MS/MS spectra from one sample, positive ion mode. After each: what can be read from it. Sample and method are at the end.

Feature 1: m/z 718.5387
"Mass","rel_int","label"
"67.0546","6","C5H7+"
"69.0703","7","C5H9+"
"81.0703","10","C6H9+"
"83.0860","7","C6H11+"
"95.0860","11","C7H11+"
"97.1016","6","C7H13+"
"302.3064","6","C18H40NO2+"
"303.3099","6",""
"576.5092","6",""
"577.5200","100","C37H69O4+"
Fragments are those of a phosphatidylethanolamine. Mass fits PE 34:1, C39H76NO8P, as [M+H]+. Eluted at 9.7 min. Energy setting: 35.

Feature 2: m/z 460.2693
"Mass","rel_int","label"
"69.0340","4",""
"83.0494","2",""
"107.0860","7","C8H11+"
"119.0860","100","C9H11+"
"129.0550","2",""
"135.0809","22","C9H11O+"
"147.0655","2",""
"281.1397","5","C15H21O5+"
"415.2129","13","C24H31O6+"
"460.2715","2","C26H38NO6+ precursor"
The ion is best explained as C26H38NO6+. Eluted at 9.7 min. Energy setting: 35.

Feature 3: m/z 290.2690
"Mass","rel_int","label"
"50.0437","4",""
"55.0545","8","C4H7+"
"69.0702","7","C5H9+"
"70.0654","5","C4H8N+"
"88.0759","11","C4H10NO+"
"106.0867","5","C4H12NO2+"
"118.0866","5","C5H12NO2+"
"188.9119","3",""
"272.2597","31","C16H34NO2+"
"290.2699","100","C16H36NO3+ precursor"
C16H36NO3+; most likely C16H35NO3 as [M+H]+. No structure assigned. Class: Organonitrogen compounds. (p = 0.96). Eluted at 8.3 min. Energy setting: 35.
Ranked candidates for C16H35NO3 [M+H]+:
- 1-[bis(2-hydroxyethyl)amino]dodecan-2-ol, CCCCCCCCCCC(O)CN(CCO)CCO (14%)
- other (86%)

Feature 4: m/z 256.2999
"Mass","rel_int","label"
"57.0702","7","C4H9+"
"60.0812","17","C3H10N+"
"69.0703","1","C5H9+"
"71.0857","1","C5H11+"
"81.0702","1",""
"85.1016","1","C6H13+"
"95.0857","2",""
"109.1015","1",""
"193.1591","1",""
"256.3007","100","C17H38N+ precursor"
[M]+ of C17H38N: Trimethyltetradecylammonium, CCCCCCCCCCCCCC[N+](C)(C)C, or an isomer much like it. Class: Organonitrogen compounds. (p = 0.90). Eluted at 9.8 min. Energy setting: 35.
Ranked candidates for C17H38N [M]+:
- Trimethyltetradecylammonium, CCCCCCCCCCCCCC[N+](C)(C)C (90%)
- other (10%)

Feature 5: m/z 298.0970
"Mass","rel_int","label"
"61.0110","4","C2H5S+"
"75.0267","2","C3H7S+"
"97.0289","2","C5H5O2+"
"136.0625","100","C5H6N5+ protonated adenine"
"145.0324","1","C6H9O2S+"
"163.0427","1","C6H11O3S+ (*C1OC(CSC)C(O)C1O)"
"298.0977","2","C11H16N5O3S+ precursor"
5'-methylthioadenosine, C11H15N5O3S, [M+H]+, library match (level 2). SMILES CSCC1OC(n2cnc3c(N)ncnc32)C(O)C1O. Compound class: Nucleosides, nucleotides, and analogues > 5-deoxyribonucleosides. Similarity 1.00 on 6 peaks. Eluted at 5.5 min. Energy setting: 35.

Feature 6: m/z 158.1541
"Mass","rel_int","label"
"57.0702","11","C4H9+"
"59.0825","1",""
"60.9421","1",""
"74.0603","1",""
"84.9601","5",""
"102.0918","47","C5H12NO+"
"104.0253","1",""
"116.1076","1",""
"131.1010","1",""
"158.1545","100","C9H20NO+ precursor"
C9H20NO+; most likely C9H19NO as [M+H]+. No structure assigned. (p = 0.96). Eluted at 9.3 min. Energy setting: 35.

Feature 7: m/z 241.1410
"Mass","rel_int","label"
"57.0702","1","C4H9+"
"59.0494","1","C3H7O+"
"67.0544","1","C5H7+"
"81.0701","1","C6H9+"
"83.9318","1",""
"95.0859","1","C7H11+"
"104.8761","1",""
"195.1367","2","C10H20NaO2+"
"211.0675","1",""
"241.1419","100","C11H22NaO4+ precursor"
C11H22NaO4+; most likely C11H22O4 as [M+Na]+. No structure assigned. This ion alone may not settle the call. (p = 0.92). Eluted at 9.5 min. Energy setting: 35.

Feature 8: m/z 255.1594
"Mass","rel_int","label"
"57.0702","14","C4H9+"
"95.0860","11","C7H11+"
"109.1017","31","C8H13+"
"111.0809","10","C7H11O+"
"139.0759","13","C8H11O2+"
"149.1330","17","C11H17+"
"151.1487","13","C11H19+"
"167.1437","11","C11H19O+"
"195.1386","100","C12H19O2+"
"255.1581","20","C14H23O4+ precursor"
The ion is C14H23O4+. (p = 0.99). Eluted at 9.3 min. Energy setting: 35.

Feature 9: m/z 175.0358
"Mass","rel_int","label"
"54.0340","9","C3H4N+"
"55.0544","3",""
"72.9983","4",""
"88.0220","100","C3H6NS+"
"89.0926","3",""
"93.1175","3",""
"98.9599","5",""
"122.0098","37","C3H8NS2+"
"149.9879","4",""
"149.9972","3",""
The ion is C6H11N2S2+. (p = 1.00). Eluted at 7.9 min. Energy setting: 35.

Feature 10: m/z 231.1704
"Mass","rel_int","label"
"55.0546","9","C4H7+"
"72.0812","100","C4H10N+"
"86.0968","5","C5H12N+"
"132.1025","3",""
"198.9859","2",""
"231.1710","1","C11H23N2O3+ precursor"
C11H23N2O3+; most likely C11H22N2O3 as [M+H]+. No structure assigned. Class: Carboxylic acids and derivatives. (p = 1.00). Eluted at 5.9 min. Energy setting: 35.
Ranked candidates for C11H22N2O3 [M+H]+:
- Valylleucine, CC(C)CC(NC(=O)C(N)C(C)C)C(=O)O (8%)
- ValylIsoleucine, CCC(C)C(NC(=O)C(N)C(C)C)C(=O)O (5%)
- other (87%)

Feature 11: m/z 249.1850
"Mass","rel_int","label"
"71.0494","7","C4H7O+"
"105.0701","6","C8H9+"
"119.0860","5","C9H11+"
"121.1015","19","C9H13+"
"133.1015","6","C10H13+"
"135.1171","11","C10H15+"
"163.1124","9","C11H15O+"
"179.1437","27","C12H19O+"
"231.1745","8","C16H23O+"
"249.1856","100","C16H25O2+ precursor"
The ion is C16H25O2+. (p = 0.99). Eluted at 9.7 min. Energy setting: 35.

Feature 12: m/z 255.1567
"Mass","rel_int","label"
"55.0545","10","C4H7+"
"57.0701","17","C4H9+"
"67.0544","10","C5H7+"
"69.0701","21","C5H9+"
"81.0702","9","C6H9+"
"83.0858","12","C6H11+"
"95.0858","15","C7H11+"
"97.1016","8","C7H13+"
"219.2114","8",""
"255.1576","100","C12H24NaO4+ precursor"
The ion is C12H24NaO4+. This ion alone may not settle the call. (p = 0.96). Eluted at 6.9 min. Energy setting: 35.

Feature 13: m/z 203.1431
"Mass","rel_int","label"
"69.0703","68","C5H9+"
"95.0496","38","C6H7O+"
"105.0704","62","C8H9+"
"119.0859","56","C9H11+"
"143.0861","31","C11H11+"
"145.1016","30","C11H13+"
"157.1018","55","C12H13+"
"159.1172","34","C12H15+"
"185.1333","35","C14H17+"
"203.1437","100","C14H19O+ precursor"
The ion is C14H19O+. (p = 1.00). Eluted at 10.0 min. Energy setting: 35.

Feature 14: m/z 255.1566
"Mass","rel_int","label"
"55.0545","9","C4H7+"
"57.0701","18","C4H9+"
"69.0701","12","C5H9+"
"71.0857","8","C5H11+"
"95.0858","11","C7H11+"
"107.0858","8","C8H11+"
"149.9805","8",""
"149.9994","9",""
"226.9303","8",""
"255.1574","100","C12H24NaO4+ precursor"
The ion is C12H24NaO4+. This ion alone may not settle the call. (p = 0.96). Eluted at 7.5 min. Energy setting: 35.

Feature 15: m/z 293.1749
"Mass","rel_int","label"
"57.0702","40","C4H9+"
"59.0494","18","C3H7O+"
"121.1014","10","C9H13+"
"149.0239","32","C8H5O3+"
"163.1122","15","C11H15O+"
"191.1069","13","C12H15O2+"
"203.1438","31","C14H19O+"
"219.1750","100","C15H23O+"
"237.1125","34","C13H17O4+"
"293.1753","48","C17H25O4+ precursor"
C17H25O4+; most likely C17H24O4 as [M+H]+. No structure assigned. (p = 0.95). Eluted at 9.8 min. Energy setting: 35.

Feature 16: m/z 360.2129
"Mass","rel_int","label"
"55.0546","4","C4H7+"
"72.0812","100","C4H10N+"
"84.0448","6","C4H6NO+"
"86.0969","18","C5H12N+"
"130.0503","2",""
"132.1024","4",""
"183.1133","2",""
"185.1654","2",""
"229.1190","16","C10H17N2O4+"
"231.1711","20","C11H23N2O3+"
C16H30N3O6+; most likely C16H29N3O6 as [M+H]+. No structure assigned. (p = 1.00). Eluted at 7.2 min. Energy setting: 35.

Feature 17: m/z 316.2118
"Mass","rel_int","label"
"62.0603","6","C2H8NO+"
"70.0654","11","C4H8N+"
"71.0536","5",""
"81.0701","12","C6H9+"
"84.0811","12","C5H10N+"
"102.0918","100","C5H12NO+"
"115.0393","6","C5H7O3+"
"123.1174","16","C9H15+"
"284.9297","5",""
"316.2131","59","C16H30NO5+ precursor"
C16H30NO5+; most likely C16H29NO5 as [M+H]+. No structure assigned. (p = 0.94). Eluted at 5.8 min. Energy setting: 35.
Ranked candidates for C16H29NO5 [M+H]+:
- COC(=O)CCC(=O)OCCN1C(C)(C)CC(O)CC1(C)C (10%)
- CC1(C)CC(OC(=O)CCCC(=O)O)CC(C)(C)N1CCO (in silico) (4%)
- COC(=O)CCC(=O)OC1CC(C)(C)N(CCO)C(C)(C)C1 (in silico) (4%)
- other (82%)

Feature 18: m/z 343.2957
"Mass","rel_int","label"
"57.0702","3","C4H9+"
"58.0655","1","C3H8N+"
"71.0859","3","C5H11+"
"81.0703","1","C6H9+"
"83.0860","1","C6H11+"
"85.1016","2","C6H13+"
"95.0860","4","C7H11+"
"109.1016","3","C8H13+"
"183.1749","3","C12H23O+"
"240.2331","100","C15H30NO+"
Lauramidopropyl betaine, C19H38N2O3, [M+H]+, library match (level 2). SMILES CCCCCCCCCCCC(=O)NCCC[N+](C)(C)CC(=O)[O-] Chain isomers are possible. Belongs to Organic acids and derivatives / Carboxylic acids and derivatives. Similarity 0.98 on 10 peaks. Eluted at 9.9 min. Energy setting: 35.

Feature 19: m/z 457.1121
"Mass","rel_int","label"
"81.0339","13","C5H5O+"
"99.0444","9","C5H7O2+"
"216.0771","10","C11H10N3O2+"
"243.0884","50","C12H11N4O2+ (*n1c2nc(=O)[nH]c(=O)c-2nc2cc(C)c(C)cc21)"
"341.1252","11",""
"359.1359","37","C17H19N4O5+"
"396.0964","11","C16H19N3O7P+"
"421.0915","9","C17H18N4O7P+"
"439.1029","100","C17H20N4O8P+"
"457.1136","39","C17H22N4O9P+ precursor"
[M+H]+, C17H21N4O9P, Cc1cc2nc3c(=O)[nH]c(=O)nc-3n(CC(O)C(O)C(O)COP(=O)(O)O)c2cc1C, flavin mononucleotide [level 2]. Class: Nucleosides, nucleotides, and analogues > Flavin nucleotides. Eluted at 6.6 min. Energy setting: 35.

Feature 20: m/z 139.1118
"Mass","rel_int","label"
"55.0544","5","C4H7+"
"69.0339","100","C4H5O+"
"69.0702","5",""
"79.0545","5","C6H7+"
"83.0495","9","C5H7O+"
"93.0701","7","C7H9+"
"95.0495","5",""
"97.0652","9","C6H9O+"
"121.1015","6","C9H13+"
"139.1123","73","C9H15O+ precursor"
C9H14O, seen as [M+H]+. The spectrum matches Isophorone, CC1=CC(=O)CC(C)(C)C1 (MSI level 2). Compound class: Organooxygen compounds. Eluted at 9.8 min. Energy setting: 35.

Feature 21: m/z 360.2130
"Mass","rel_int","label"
"55.0256","24",""
"72.0785","26",""
"72.0810","60","C4H10N+"
"77.9134","25",""
"86.0967","100","C5H12N+"
"129.1028","26","C6H13N2O+"
"185.1655","54","C10H21N2O+"
"190.1119","24",""
"213.1600","48","C11H21N2O2+"
"253.2084","22",""
The ion is C16H30N3O6+. (p = 0.93). Eluted at 5.1 min. Energy setting: 35.
Ranked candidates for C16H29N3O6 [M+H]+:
- Leu-Val-Glu, CC(C)CC(N)C(=O)NC(C(=O)NC(CCC(=O)O)C(=O)O)C(C)C (20%)
- Ile-Val-Glu, CCC(C)C(N)C(=O)NC(C(=O)NC(CCC(=O)O)C(=O)O)C(C)C (14%)
- Val-Ile-Glu, CCC(C)C(NC(=O)C(N)C(C)C)C(=O)NC(CCC(=O)O)C(=O)O (5%)
- Val-Leu-Glu, CC(C)CC(NC(=O)C(N)C(C)C)C(=O)NC(CCC(=O)O)C(=O)O (4%)
- CC(C)CC(N)C(=O)NC(C(=O)NC(C(=O)O)C(C)C(=O)O)C(C)C (in silico) (3%)
- other (54%)

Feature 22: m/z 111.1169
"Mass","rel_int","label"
"55.0180","37",""
"55.0545","66","C4H7+"
"64.0579","26",""
"69.0701","100","C5H9+"
"71.0551","24",""
"91.0546","31",""
"93.0700","46",""
The ion is C8H15+. (p = 1.00). Eluted at 6.8 min. Energy setting: 35.

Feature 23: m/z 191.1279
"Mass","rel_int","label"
"73.0288","100","C3H5O2+"
"89.0601","2",""
C9H19O4+; most likely C9H18O4 as [M+H]+. No structure assigned. Class: Carboxylic acids and derivatives. (p = 0.95). Eluted at 8.7 min. Energy setting: 35.
Ranked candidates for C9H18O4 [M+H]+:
- 2-(2-butoxyethoxy)ethyl formate, CCCCOCCOCCOC=O (26%)
- other (74%)

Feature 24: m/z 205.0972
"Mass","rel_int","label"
"115.0547","8","C9H7+"
"118.0656","73","C8H8N+ (*c1c[nH]c2ccccc12)"
"132.0813","15","C9H10N+ (*Cc1c[nH]c2ccccc12)"
"142.0657","8","C10H8N+"
"143.0734","12","C10H9N+•"
"144.0813","23","C10H10N+"
"146.0606","100","C9H8NO+"
"159.0923","11","C10H11N2+ tryptophan immonium"
"170.0606","9","C11H8NO+"
"188.0713","89","C11H10NO2+"
[M+H]+, C11H12N2O2, NC(Cc1c[nH]c2ccccc12)C(=O)O, Tryptophan [level 2]. (Organoheterocyclic compounds > Indoles and derivatives). Eluted at 5.5 min. Energy setting: 35.

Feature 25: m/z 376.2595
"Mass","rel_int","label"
"57.0704","13","C4H9+"
"125.0715","2","C6H9N2O+"
"126.0556","3","C6H8NO2+"
"209.1294","8","C11H17N2O2+"
"218.1297","3","C12H16N3O+"
"275.1765","6","C16H23N2O2+"
"292.2032","6","C16H26N3O2+"
"293.1872","7","C16H25N2O3+"
"302.1877","14","C17H24N3O2+"
"376.2612","100","C21H34N3O3+ precursor"
The ion is C21H34N3O3+. Class: Benzene and substituted derivatives. (p = 0.97). Eluted at 9.4 min. Energy setting: 35.

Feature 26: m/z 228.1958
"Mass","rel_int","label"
"67.0546","64","C5H7+"
"69.0703","26","C5H9+"
"81.0703","59","C6H9+"
"83.0860","30","C6H11+"
"95.0860","100","C7H11+"
"97.1016","17","C7H13+"
"109.1017","45","C8H13+"
"133.1017","13","C10H13+"
"175.1488","34","C13H19+"
"193.1593","12","C13H21O+"
The ion is C13H26NO2+. (p = 1.00). Eluted at 9.2 min. Energy setting: 35.

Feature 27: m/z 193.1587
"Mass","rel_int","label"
"59.0495","100","C3H7O+"
"67.0546","31","C5H7+"
"81.0702","15","C6H9+"
"95.0858","14","C7H11+"
"109.1018","30","C8H13+"
"119.0858","16","C9H11+"
"135.1172","13","C10H15+"
"137.0967","61","C9H13O+"
"175.1487","17","C13H19+"
"193.1593","100","C13H21O+ precursor"
The ion is C13H21O+. Possibly formed in the source. (p = 1.00). Eluted at 9.2 min. Energy setting: 35.

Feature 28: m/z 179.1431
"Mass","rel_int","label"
"67.0546","23","C5H7+"
"95.0860","70","C7H11+"
"105.0702","16","C8H9+"
"109.1016","16","C8H13+"
"119.0858","17","C9H11+"
"121.1016","37","C9H13+"
"135.1172","18","C10H15+"
"137.0966","80","C9H13O+"
"137.1330","61","C10H17+"
"179.1436","100","C12H19O+ precursor"
C12H19O+; most likely C12H18O as [M+H]+. No structure assigned. (p = 0.74). Eluted at 9.8 min. Energy setting: 35.

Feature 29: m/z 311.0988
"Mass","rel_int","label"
"97.0289","2",""
"115.0396","1",""
"137.0465","100","C5H5N4O+"
C12H15N4O6+; most likely C12H14N4O6 as [M+H]+. No structure assigned. Class: Purine nucleosides. (p = 1.00). Eluted at 5.2 min. Energy setting: 35.
Ranked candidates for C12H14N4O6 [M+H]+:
- CC(=O)OCC1OC(n2cnc3c(=O)[nH]cnc32)C(O)C1O (28%)
- other (72%)

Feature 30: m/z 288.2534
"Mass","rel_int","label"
"69.0703","75","C5H9+"
"70.0736","25",""
"71.0494","39","C4H7O+"
"81.0701","17","C6H9+"
"95.0860","32","C7H11+"
"111.1171","31","C8H15+"
"112.1205","16",""
"144.1025","35","C7H14NO2+"
"183.1749","62","C12H23O+"
"288.2541","100","C16H34NO3+ precursor"
Tentative composition C16H34NO3+. (p = 0.81). Eluted at 8.9 min. Energy setting: 35.

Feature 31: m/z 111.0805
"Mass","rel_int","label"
"55.0181","14","C3H3O+"
"55.0546","36","C4H7+"
"69.0701","19","C5H9+"
"83.0493","6","C5H7O+"
"83.0858","8","C6H11+"
"91.0545","19",""
"93.0701","23","C7H9+"
"95.0494","16","C6H7O+"
"98.8558","6",""
"111.0810","100","C7H11O+ precursor"
The ion is C7H11O+. Possibly formed in the source. (p = 1.00). Eluted at 7.8 min. Energy setting: 35.

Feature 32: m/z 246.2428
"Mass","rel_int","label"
"57.0702","3","C4H9+"
"70.0656","13",""
"71.0859","2","C5H11+"
"85.1016","1","C6H13+"
"88.0762","17",""
"102.0918","5",""
"106.0868","8",""
"202.2174","1","C12H28NO+"
"228.2330","7","C14H30NO+"
"246.2438","100","C14H32NO2+ precursor"
The ion is C14H32NO2+. (p = 1.00). Eluted at 8.9 min. Energy setting: 35.

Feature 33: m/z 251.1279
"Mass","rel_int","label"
"57.0702","100","C4H9+"
"59.0495","36","C3H7O+"
"68.9974","19","C3HO2+"
"81.0703","51","C6H9+"
"97.0653","24","C6H9O+"
"149.0604","17","C9H9O2+"
"177.1280","52","C12H17O+"
"195.0658","38","C10H11O4+"
"205.1234","17","C13H17O2+"
"251.1286","74","C14H19O4+ precursor"
C14H19O4+; most likely C14H18O4 as [M+H]+. No structure assigned. (p = 0.96). Eluted at 9.5 min. Energy setting: 35.
Ranked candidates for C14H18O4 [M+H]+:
- 3,6-ditert-butylfuro[3,2-b]furan-2,5-dione, CC(C)(C)C1=C2OC(=O)C(C(C)(C)C)=C2OC1=O (10%)
- 1,4-ditert-butylfuro[3,4-c]furan-3,6-dione, CC(C)(C)C1=C2C(=O)OC(C(C)(C)C)=C2C(=O)O1 (7%)
- C=CC1(C)COC(=O)C12OC(C(C)CC)=CC2=O (6%)
- other (77%)

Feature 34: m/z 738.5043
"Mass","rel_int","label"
"69.0703","17","C5H9+"
"81.0703","20","C6H9+"
"95.0860","24","C7H11+"
"120.9667","98",""
"164.0089","100","C2H8NNaO4P+"
"549.4899","87","C35H65O4+"
"575.5057","31","C37H67O4+"
"597.4879","52","C37H66NaO4+"
"695.4654","39","C37H69NaO8P+"
"738.5073","97","C39H74NNaO8P+ precursor"
C39H74NNaO8P+; most likely C39H74NO8P as [M+Na]+. No structure assigned. Class: Glycerophospholipids. (p = 0.93). Eluted at 10.0 min. Energy setting: 35.

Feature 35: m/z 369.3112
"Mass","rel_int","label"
"55.0545","2",""
"67.0546","2",""
"69.0702","4",""
"81.0703","3",""
"95.0860","2",""
"98.0604","5","C5H8NO+"
"306.2802","100","C20H36NO+"
"323.3068","27","C20H39N2O+"
"352.2861","6","C21H38NO3+"
"369.3132","10","C21H41N2O3+ precursor"
C21H41N2O3+; most likely C21H40N2O3 as [M+H]+. No structure assigned. (p = 0.95). Eluted at 9.8 min. Energy setting: 35.

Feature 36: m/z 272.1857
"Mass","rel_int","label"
"57.0702","13","C4H9+"
"109.1017","21","C8H13+"
"111.0808","6","C7H11O+"
"137.0966","7","C9H13O+"
"139.0759","11","C8H11O2+"
"149.1330","10","C11H17+"
"151.1487","11","C11H19+"
"167.1437","9","C11H19O+"
"195.1386","100","C12H19O2+"
"255.1599","50","C14H23O4+"
The ion is C14H26NO4+. (p = 1.00). Eluted at 9.3 min. Energy setting: 35.

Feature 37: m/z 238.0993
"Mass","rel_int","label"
"67.0544","12","C5H7+"
"73.0470","11",""
"76.9502","9",""
"125.0157","100","C7H6Cl+ chlorobenzyl"
"179.0632","23","C11H12Cl+"
"195.0285","13",""
"207.0575","27","C12H12ClO+"
"220.0893","28","C13H15ClN+"
"224.0629","14",""
"238.1000","37","C13H17ClNO+ precursor"
[M+H]+ of C13H16ClNO: Ketamine, CNC1(c2ccccc2Cl)CCCCC1=O. Class: Benzene and substituted derivatives. (p = 0.91). Eluted at 7.0 min. Energy setting: 35.
Ranked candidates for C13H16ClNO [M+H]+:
- Ketamine, CNC1(c2ccccc2Cl)CCCCC1=O (91%)
- other (9%)

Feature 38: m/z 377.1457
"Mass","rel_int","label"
"57.0337","5",""
"69.0336","10","C4H5O+"
"81.0338","4","C5H5O+"
"99.0446","5","C5H7O2+"
"172.0875","17","C10H10N3+"
"200.0820","4","C11H10N3O+"
"216.0775","10","C11H10N3O2+"
"243.0884","72","C12H11N4O2+ (*n1c2nc(=O)[nH]c(=O)c-2nc2cc(C)c(C)cc21)"
"359.1362","6","C17H19N4O5+"
"377.1469","100","C17H21N4O6+ precursor"
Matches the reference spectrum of Riboflavin. Formula C17H20N4O6, ion [M+H]+, structure c1c(C)c(C)cc2c1nc1c(=O)[nH]c(=O)nc-1n2CC(O)C(O)C(O)CO. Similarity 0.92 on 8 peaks. Eluted at 7.1 min. Energy setting: 35.

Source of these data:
Source: Vibrio cholerae
Instrument: Thermo Fusion Orbitrap
Material: bacterial cells
Strain: N16961 background
Method: rp pos
This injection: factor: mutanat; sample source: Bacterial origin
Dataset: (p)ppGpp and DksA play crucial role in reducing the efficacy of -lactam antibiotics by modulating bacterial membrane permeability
